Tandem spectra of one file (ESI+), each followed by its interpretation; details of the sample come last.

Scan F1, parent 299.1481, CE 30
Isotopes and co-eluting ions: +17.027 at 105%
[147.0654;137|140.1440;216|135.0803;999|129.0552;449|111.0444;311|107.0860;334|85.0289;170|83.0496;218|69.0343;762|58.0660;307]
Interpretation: C15H23O6+; most likely C15H22O6 as [M+H]+. No structure assigned. Elutes at 9.4 min.
Structure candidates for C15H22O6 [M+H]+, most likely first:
  Cc1ccc(C2OCC(O)C(C(O)C(O)CO)O2)cc1C: 0.14
  Cc1ccc(C2OC(CO)C(O)C(C(O)CO)O2)cc1C: 0.11
  Cc1ccc(C2OCC(O)C(C(O)C(O)CO)O2)c(C)c1: 0.05
  none of these: 0.70
Assigned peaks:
  69.0343: C4H5O+
  83.0496: C5H7O+
  85.0289: C4H5O2+
  107.0860: C8H11+
  111.0444: C6H7O2+
  129.0552: C6H9O3+
  135.0803: C9H11O+
  147.0654: C6H11O4+

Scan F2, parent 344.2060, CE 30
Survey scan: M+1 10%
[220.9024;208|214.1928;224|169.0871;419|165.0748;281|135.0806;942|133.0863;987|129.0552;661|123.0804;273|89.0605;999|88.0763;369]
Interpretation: The ion is C17H30NO6+. Elutes at 9.4 min.
Assigned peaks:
  89.0605: C4H9O2+
  123.0804: C8H11O+
  129.0552: C6H9O3+
  133.0863: C6H13O3+
  135.0806: C9H11O+
  169.0871: C9H13O3+

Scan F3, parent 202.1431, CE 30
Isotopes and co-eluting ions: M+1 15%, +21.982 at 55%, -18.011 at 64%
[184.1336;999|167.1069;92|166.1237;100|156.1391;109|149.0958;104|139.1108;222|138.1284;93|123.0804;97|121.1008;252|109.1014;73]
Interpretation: The ion is C10H20NO3+. Elutes at 9.4 min.
Assigned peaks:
  109.1014: C8H13+ loss of C2H7NO3
  121.1008: C9H13+ loss of CH7NO3
  123.0804: C8H11O+ loss of C2H9NO2
  138.1284: C9H16N+ loss of CH2O2 + H2O
  149.0958: C10H13O+ loss of 2 H2O + NH3
  156.1391: C9H18NO+ loss of CH2O2
  166.1237: C10H16NO+ loss of 2 H2O
  167.1069: C10H15O2+ loss of H2O + NH3
  184.1336: C10H18NO2+ loss of H2O

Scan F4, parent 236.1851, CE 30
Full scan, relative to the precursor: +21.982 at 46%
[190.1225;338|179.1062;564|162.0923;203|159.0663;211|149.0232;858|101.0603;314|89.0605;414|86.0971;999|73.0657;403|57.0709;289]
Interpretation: The ion is C11H26NO4+. Elutes at 9.6 min.
Assigned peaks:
  57.0709: C4H9+
  73.0657: C4H9O+
  86.0971: C5H12N+
  89.0605: C4H9O2+
  101.0603: C5H9O2+

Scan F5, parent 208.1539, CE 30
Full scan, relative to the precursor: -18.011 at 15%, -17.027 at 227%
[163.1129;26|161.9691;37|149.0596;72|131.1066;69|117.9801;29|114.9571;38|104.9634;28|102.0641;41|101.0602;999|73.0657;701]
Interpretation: C9H22NO4+; most likely C9H18O4 as [M+NH4]+. No structure assigned. Elutes at 9.6 min.
Structure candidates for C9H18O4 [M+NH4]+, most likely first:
  1-(1-methoxypropan-2-yloxy)propan-2-yl acetate, COCC(C)OCC(C)OC(C)=O: 0.24
  2-(1-methoxypropan-2-yloxy)propyl acetate, COCC(C)OC(C)COC(C)=O: 0.05
  2-(2-methoxypropoxy)propyl acetate, COC(C)COC(C)COC(C)=O: 0.05
  none of these: 0.66
Assigned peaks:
  73.0657: C4H9O+
  101.0602: C5H9O2+
  131.1066: C7H15O2+ loss of C2H7NO2

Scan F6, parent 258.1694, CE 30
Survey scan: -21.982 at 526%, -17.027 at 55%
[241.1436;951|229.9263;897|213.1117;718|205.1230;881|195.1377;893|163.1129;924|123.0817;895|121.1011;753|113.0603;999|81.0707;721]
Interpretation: C13H24NO4+; most likely C13H20O4 as [M+NH4]+. No structure assigned. Elutes at 9.7 min.
Structure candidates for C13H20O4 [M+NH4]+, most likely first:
  CC12CCC(C(O)(CCC(=O)O)C1=O)C2(C)C: 0.09
  9-acetyl-4,6,6-trimethyl-1,8-dioxaspiro[4.5]decan-2-one, CC(=O)C1CC2(OC(=O)CC2C)C(C)(C)CO1: 0.03
  none of these: 0.88
Assigned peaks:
  81.0707: C6H9+
  113.0603: C6H9O2+
  121.1011: C9H13+
  123.0817: C8H11O+
  163.1129: C11H15O+ loss of C2H9NO3
  195.1377: C12H19O2+ loss of CH5NO2
  205.1230: C13H17O2+ loss of 2 H2O + NH3
  241.1436: C13H21O4+ loss of NH3

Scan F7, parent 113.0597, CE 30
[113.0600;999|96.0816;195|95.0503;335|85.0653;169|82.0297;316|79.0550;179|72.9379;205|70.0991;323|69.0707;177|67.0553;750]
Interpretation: C6H9O2+; most likely C6H8O2 as [M+H]+. No structure assigned. Elutes at 9.8 min.
Structure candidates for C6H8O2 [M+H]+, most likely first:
  1,2-Cyclohexanedione, O=C1CCCCC1=O: 0.20
  3-Methyl-1,2-cyclopentanedione, CC1CCC(=O)C1=O: 0.06
  2-Cyclopentenecarboxylic acid, O=C(O)C1C=CCC1: 0.04
  none of these: 0.70
Assigned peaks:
  67.0553: C5H7+ loss of CH2O2
  69.0707: C5H9+ loss of CO2
  85.0653: C5H9O+ loss of CO
  95.0503: C6H7O+ loss of H2O
  113.0600: C6H9O2+ (precursor)

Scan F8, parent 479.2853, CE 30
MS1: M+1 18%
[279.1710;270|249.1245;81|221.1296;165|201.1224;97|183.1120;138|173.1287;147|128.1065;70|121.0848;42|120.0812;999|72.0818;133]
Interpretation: C24H39N4O6+; most likely C24H38N4O6 as [M+H]+. No structure assigned. Class: Polypeptides. Elutes at 9.8 min.
Assigned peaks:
  72.0818: C4H10N+
  120.0812: C8H10N+
  128.1065: C7H14NO+
  173.1287: C8H17N2O2+
  221.1296: C12H17N2O2+
  249.1245: C13H17N2O3+
  279.1710: C15H23N2O3+

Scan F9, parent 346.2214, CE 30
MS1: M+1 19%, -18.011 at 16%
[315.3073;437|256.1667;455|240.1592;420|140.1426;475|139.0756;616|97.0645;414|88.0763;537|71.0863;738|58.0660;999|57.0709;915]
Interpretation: The ion is C17H32NO6+. Elutes at 9.8 min.
Assigned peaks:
  57.0709: C4H9+
  71.0863: C5H11+
  97.0645: C6H9O+
  139.0756: C8H11O2+

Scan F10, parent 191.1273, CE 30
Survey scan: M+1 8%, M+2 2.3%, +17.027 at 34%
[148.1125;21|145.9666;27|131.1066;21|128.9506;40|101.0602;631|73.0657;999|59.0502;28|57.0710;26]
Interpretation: C9H19O4+; most likely C9H18O4 as [M+H]+. No structure assigned. Elutes at 9.8 min.
Structure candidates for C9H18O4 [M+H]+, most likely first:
  1-(1-methoxypropan-2-yloxy)propan-2-yl acetate, COCC(C)OCC(C)OC(C)=O: 0.43
  2-(1-methoxypropan-2-yloxy)propyl acetate, COCC(C)OC(C)COC(C)=O: 0.06
  2-(2-methoxypropoxy)propyl acetate, COC(C)COC(C)COC(C)=O: 0.04
  none of these: 0.47
Assigned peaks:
  73.0657: C4H9O+
  101.0602: C5H9O2+ loss of C4H10O2

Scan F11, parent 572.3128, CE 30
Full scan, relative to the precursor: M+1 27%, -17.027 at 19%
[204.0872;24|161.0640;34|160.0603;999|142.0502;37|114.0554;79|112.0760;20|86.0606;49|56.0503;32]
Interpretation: The ion is C22H46N5O12+. Class: Carboxylic acids and derivatives. Elutes at 9.9 min.
Structure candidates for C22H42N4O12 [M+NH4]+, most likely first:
  [N-]=[N+]=NCCOCCOCCOCCOCCOCCOCCOCCOCCNC(=O)COCC(=O)O: 0.19
  none of these: 0.81
Assigned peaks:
  86.0606: C4H8NO+
  114.0554: C5H8NO2+
  160.0603: C6H10NO4+

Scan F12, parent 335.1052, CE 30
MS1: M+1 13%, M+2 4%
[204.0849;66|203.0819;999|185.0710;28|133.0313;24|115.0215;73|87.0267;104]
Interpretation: C16H19N2O4S+; most likely C16H18N2O4S as [M+H]+. No structure assigned. Elutes at 9.9 min.
Structure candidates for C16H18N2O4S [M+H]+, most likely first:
  CC(C)(S)C(N=Cc1nc(Cc2ccccc2)oc1O)C(=O)O: 0.34
  benzylpenillic acid, CC1(C)SC2C(C(=O)O)N=C(Cc3ccccc3)N2C1C(=O)O: 0.12
  CC(C)(S)C(C(=O)O)n1cc(C(=O)O)nc1Cc1ccccc1: 0.05
  Penicillin G, CC1(C)SC2C(NC(=O)Cc3ccccc3)C(=O)N2C1C(=O)O: 0.04
  none of these: 0.45
Assigned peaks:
  87.0267: C4H7S+
  115.0215: C5H7OS+
  203.0819: C11H11N2O2+

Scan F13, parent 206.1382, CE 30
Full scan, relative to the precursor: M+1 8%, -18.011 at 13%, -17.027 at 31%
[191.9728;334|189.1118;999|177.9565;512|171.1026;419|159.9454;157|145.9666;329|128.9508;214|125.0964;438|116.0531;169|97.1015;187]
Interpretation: C9H20NO4+; most likely C9H16O4 as [M+NH4]+. No structure assigned. Elutes at 9.9 min.
Structure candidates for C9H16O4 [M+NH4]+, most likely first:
  Azelaic acid, O=C(O)CCCCCCCC(=O)O: 0.15
  none of these: 0.85
Assigned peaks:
  97.1015: C7H13+
  125.0964: C8H13O+ loss of CH7NO3
  171.1026: C9H15O3+ loss of H2O + NH3
  189.1118: C9H17O4+ loss of NH3

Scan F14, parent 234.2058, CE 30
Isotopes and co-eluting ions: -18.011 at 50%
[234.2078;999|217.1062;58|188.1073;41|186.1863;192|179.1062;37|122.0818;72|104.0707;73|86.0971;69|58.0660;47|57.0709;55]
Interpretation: The ion is C12H28NO3+. Elutes at 10.1 min.
Structure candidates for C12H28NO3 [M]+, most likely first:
  CCCCCCCC[N+](CO)(CO)CCO (in silico): 0.06
  CCCCCCCC[N+](O)(CCO)CCO (in silico): 0.05
  none of these: 0.89
Assigned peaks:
  57.0709: C4H9+
  58.0660: C3H8N+
  86.0971: C5H12N+
  104.0707: C4H10NO2+
  122.0818: C4H12NO3+
  186.1863: C11H24NO+ loss of CH4O2
  234.2078: C12H28NO3+ (precursor)

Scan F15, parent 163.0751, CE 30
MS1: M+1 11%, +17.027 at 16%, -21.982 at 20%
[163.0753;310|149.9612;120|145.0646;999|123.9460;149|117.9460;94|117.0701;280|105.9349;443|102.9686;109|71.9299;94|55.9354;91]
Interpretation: C10H11O2+; most likely C10H10O2 as [M+H]+. No structure assigned. Elutes at 10.1 min.
Assigned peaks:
  117.0701: C9H9+ loss of CH2O2
  145.0646: C10H9O+ loss of H2O
  163.0753: C10H11O2+ (precursor)

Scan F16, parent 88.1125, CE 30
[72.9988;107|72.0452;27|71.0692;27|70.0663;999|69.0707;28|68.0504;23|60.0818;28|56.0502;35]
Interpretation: Not annotated. Elutes at 10.2 min.

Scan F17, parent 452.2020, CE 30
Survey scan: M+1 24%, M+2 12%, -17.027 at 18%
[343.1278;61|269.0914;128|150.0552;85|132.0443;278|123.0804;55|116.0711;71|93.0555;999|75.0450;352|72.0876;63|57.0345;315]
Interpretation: C21H30N3O8+; most likely C21H26N2O8 as [M+NH4]+. No structure assigned. Class: Benzene and substituted derivatives. Elutes at 10.2 min.
Structure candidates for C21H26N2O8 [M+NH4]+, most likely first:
  O=C(Nc1ccc(Cc2ccc(NC(=O)OCC(O)CO)cc2)cc1)OCC(O)CO (in silico): 0.21
  O=C(Nc1ccc(Cc2ccc(NC(=O)OC(CO)CO)cc2)cc1)OC(CO)CO: 0.06
  none of these: 0.73
Assigned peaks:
  57.0345: C3H5O+
  75.0450: C3H7O2+
  93.0555: C3H9O3+
  116.0711: C5H10NO2+
  123.0804: C8H11O+
  132.0443: C8H6NO+
  150.0552: C8H8NO2+

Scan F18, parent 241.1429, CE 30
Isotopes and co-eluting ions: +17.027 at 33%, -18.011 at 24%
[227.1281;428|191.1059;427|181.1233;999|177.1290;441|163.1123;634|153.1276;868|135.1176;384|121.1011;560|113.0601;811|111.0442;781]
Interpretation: C13H21O4+; most likely C13H20O4 as [M+H]+. No structure assigned. Elutes at 10.2 min.
Assigned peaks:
  111.0442: C6H7O2+
  113.0601: C6H9O2+
  121.1011: C9H13+
  135.1176: C10H15+
  153.1276: C10H17O+ loss of C3H4O3
  163.1123: C11H15O+ loss of C2H6O3
  177.1290: C12H17O+ loss of CH2O2 + H2O
  181.1233: C11H17O2+ loss of C2H4O2
  227.1281: C12H19O4+ loss of CH2

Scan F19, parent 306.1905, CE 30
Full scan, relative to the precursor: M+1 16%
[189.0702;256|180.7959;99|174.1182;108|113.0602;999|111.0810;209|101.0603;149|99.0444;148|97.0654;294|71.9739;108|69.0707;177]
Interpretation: C14H28NO6+; most likely C14H24O6 as [M+NH4]+. No structure assigned. Elutes at 10.2 min.
Assigned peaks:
  69.0707: C5H9+
  97.0654: C6H9O+
  99.0444: C5H7O2+
  101.0603: C5H9O2+
  111.0810: C7H11O+
  113.0602: C6H9O2+

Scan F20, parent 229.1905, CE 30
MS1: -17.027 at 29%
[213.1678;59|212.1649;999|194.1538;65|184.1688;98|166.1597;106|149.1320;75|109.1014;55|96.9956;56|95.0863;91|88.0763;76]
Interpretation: C12H25N2O2+; most likely C12H21NO2 as [M+NH4]+. No structure assigned. Elutes at 10.3 min.
Assigned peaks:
  88.0763: C4H10NO+
  95.0863: C7H11+
  109.1014: C8H13+
  149.1320: C11H17+ loss of CH8N2O2
  166.1597: C11H20N+ loss of CH5NO2
  194.1538: C12H20NO+ loss of H2O + NH3
  212.1649: C12H22NO2+ loss of NH3

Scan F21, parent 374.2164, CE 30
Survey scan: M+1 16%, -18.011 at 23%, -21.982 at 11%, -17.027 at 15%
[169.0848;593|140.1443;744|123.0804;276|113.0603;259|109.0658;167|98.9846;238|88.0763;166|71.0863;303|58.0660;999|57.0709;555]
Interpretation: The ion is C18H32NO7+. Elutes at 10.3 min.
Assigned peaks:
  57.0709: C4H9+
  71.0863: C5H11+
  109.0658: C7H9O+
  113.0603: C6H9O2+
  123.0804: C8H11O+

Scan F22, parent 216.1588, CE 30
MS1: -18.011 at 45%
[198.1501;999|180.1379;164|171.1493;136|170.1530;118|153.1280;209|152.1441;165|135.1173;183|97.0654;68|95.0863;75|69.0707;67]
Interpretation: C11H22NO3+; most likely C11H21NO3 as [M+H]+. No structure assigned. Elutes at 10.7 min.
Structure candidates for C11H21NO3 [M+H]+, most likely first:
  11-amino-11-oxoundecanoic acid, NC(=O)CCCCCCCCCC(=O)O (in silico): 0.19
  11-amino-2-oxoundecanoic acid, NCCCCCCCCCC(=O)C(=O)O: 0.03
  none of these: 0.78
Assigned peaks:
  69.0707: C5H9+
  95.0863: C7H11+
  97.0654: C6H9O+
  135.1173: C10H15+ loss of CH7NO3
  152.1441: C10H18N+ loss of CH2O2 + H2O
  153.1280: C10H17O+ loss of CH5NO2
  198.1501: C11H20NO2+ loss of H2O

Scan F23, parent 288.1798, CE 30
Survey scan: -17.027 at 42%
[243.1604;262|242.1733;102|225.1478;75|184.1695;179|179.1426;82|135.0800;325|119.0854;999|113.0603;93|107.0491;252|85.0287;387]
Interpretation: The ion is C14H26NO5+. Elutes at 10.7 min.
Assigned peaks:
  85.0287: C4H5O2+
  107.0491: C7H7O+
  113.0603: C6H9O2+
  119.0854: C9H11+
  135.0800: C9H11O+
  184.1695: C11H22NO+
  243.1604: C13H23O4+ loss of CH3NO

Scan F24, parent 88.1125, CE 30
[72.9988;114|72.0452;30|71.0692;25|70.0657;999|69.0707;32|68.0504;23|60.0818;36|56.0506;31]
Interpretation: Not annotated. Elutes at 11.1 min.

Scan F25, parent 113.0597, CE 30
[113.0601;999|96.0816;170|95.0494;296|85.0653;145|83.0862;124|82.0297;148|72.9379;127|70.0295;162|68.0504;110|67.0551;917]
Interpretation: C6H9O2+; most likely C6H8O2 as [M+H]+. No structure assigned. Elutes at 11.2 min.
Structure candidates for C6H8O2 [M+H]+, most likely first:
  1,2-Cyclohexanedione, O=C1CCCCC1=O: 0.20
  3-Methyl-1,2-cyclopentanedione, CC1CCC(=O)C1=O: 0.06
  2-Cyclopentenecarboxylic acid, O=C(O)C1C=CCC1: 0.04
  none of these: 0.70
Assigned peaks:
  67.0551: C5H7+ loss of CH2O2
  85.0653: C5H9O+ loss of CO
  95.0494: C6H7O+ loss of H2O
  113.0601: C6H9O2+ (precursor)

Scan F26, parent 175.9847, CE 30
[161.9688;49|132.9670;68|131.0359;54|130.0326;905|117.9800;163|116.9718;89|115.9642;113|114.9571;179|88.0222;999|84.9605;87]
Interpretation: Not annotated. Elutes at 11.3 min.

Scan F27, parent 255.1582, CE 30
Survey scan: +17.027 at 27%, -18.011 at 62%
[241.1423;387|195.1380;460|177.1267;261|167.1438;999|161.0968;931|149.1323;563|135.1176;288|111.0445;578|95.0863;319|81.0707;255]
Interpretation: The ion is C14H23O4+. Elutes at 11.3 min.
Assigned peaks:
  81.0707: C6H9+
  95.0863: C7H11+
  111.0445: C6H7O2+
  135.1176: C10H15+
  149.1323: C11H17+
  161.0968: C11H13O+ loss of C3H10O3
  167.1438: C11H19O+ loss of C3H4O3
  195.1380: C12H19O2+ loss of C2H4O2

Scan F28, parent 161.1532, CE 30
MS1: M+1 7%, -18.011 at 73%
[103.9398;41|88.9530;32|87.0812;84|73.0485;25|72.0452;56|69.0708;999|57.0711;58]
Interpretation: The ion is C9H21O2+. This ion alone may not settle the call. Elutes at 11.4 min.
Assigned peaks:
  57.0711: C4H9+
  69.0708: C5H9+ loss of C4H12O2
  87.0812: C5H11O+ loss of C4H10O

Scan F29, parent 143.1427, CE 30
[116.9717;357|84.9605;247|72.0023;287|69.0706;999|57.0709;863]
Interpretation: The ion is C9H19O+. Elutes at 11.4 min.
Structure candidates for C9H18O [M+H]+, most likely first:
  nonanal, CCCCCCCCC=O: 0.06
  3,3,5-Trimethylcyclohexanol, CC1CC(O)CC(C)(C)C1: 0.04
  2,6-Dimethylhept-5-en-1-ol, CC(C)=CCCC(C)CO: 0.03
  none of these: 0.87
Assigned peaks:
  57.0709: C4H9+ loss of C5H10O
  69.0706: C5H9+ loss of C4H10O

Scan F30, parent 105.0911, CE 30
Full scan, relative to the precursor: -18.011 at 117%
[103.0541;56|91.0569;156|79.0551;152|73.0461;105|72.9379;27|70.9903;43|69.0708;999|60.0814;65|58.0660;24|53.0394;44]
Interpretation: C5H13O2+; most likely C5H12O2 as [M+H]+. No structure assigned. Class: Organooxygen compounds. Elutes at 11.4 min.
Structure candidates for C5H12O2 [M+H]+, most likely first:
  neopentyl glycol, CC(C)(CO)CO: 0.35
  1,5-Pentanediol, OCCCCCO: 0.06
  CC(O)CC(C)O: 0.03
  3-methylbutane-1,2-diol, CC(C)C(O)CO: 0.03
  pentane-1,2-diol, CCCC(O)CO: 0.03
  none of these: 0.50
Assigned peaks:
  53.0394: C4H5+ loss of CH8O2
  69.0708: C5H9+ loss of 2 H2O

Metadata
Organism or sample type: Homo sapiens
Instrument: Agilent 6545 QTOF
Preparation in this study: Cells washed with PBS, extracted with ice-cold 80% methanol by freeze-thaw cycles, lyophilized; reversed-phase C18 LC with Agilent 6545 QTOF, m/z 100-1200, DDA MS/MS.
Material: breast cancer cells
Genotype: control (empty vector)
Strain: MDA-MB-231
Extract: 80% methanol
Sample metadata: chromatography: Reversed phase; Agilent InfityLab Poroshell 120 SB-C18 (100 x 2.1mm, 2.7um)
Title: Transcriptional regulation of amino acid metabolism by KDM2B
